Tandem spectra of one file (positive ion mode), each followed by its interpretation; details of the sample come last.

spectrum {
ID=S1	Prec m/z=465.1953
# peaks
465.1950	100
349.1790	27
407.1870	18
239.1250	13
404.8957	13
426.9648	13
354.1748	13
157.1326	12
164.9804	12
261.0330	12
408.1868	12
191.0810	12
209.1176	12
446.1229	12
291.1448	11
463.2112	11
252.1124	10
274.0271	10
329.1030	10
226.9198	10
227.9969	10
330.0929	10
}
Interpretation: No annotation. Elutes at 140 s.

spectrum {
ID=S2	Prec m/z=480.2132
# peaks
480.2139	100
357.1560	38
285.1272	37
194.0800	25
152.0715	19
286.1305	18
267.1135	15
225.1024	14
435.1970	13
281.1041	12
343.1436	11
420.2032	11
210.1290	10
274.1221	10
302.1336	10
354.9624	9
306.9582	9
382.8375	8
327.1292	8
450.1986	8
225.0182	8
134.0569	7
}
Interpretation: Not annotated. Elutes at 151 s.

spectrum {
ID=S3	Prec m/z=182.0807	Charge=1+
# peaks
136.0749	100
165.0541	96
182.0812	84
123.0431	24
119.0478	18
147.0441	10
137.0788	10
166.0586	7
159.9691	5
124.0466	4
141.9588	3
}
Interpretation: C9H11NO3, seen as [M+H]+. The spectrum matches Tyrosine, NC(Cc1ccc(O)cc1)C(=O)O (MSI level 2). Belongs to Organic acids and derivatives / Carboxylic acids and derivatives. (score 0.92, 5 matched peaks). Elutes at 26 s.
Assigned peaks: 119.0478 C8H7O+ loss of CH5NO2; 123.0431 C7H7O2+ loss of C2H5NO; 136.0749 C8H10NO+ loss of CH2O2; 147.0441 C9H7O2+ loss of H2O + NH3; 165.0541 C9H9O3+ loss of NH3; 182.0812 precursor

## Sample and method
Organism or sample type: Homo sapiens
Instrument: maXis 4G
Preparation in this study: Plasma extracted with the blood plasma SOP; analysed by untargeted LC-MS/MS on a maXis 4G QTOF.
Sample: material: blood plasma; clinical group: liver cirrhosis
Title: Nobel twin study blood plasma
Keywords: blood, serum, twins, NAFLD, Cirrhosis
Accession: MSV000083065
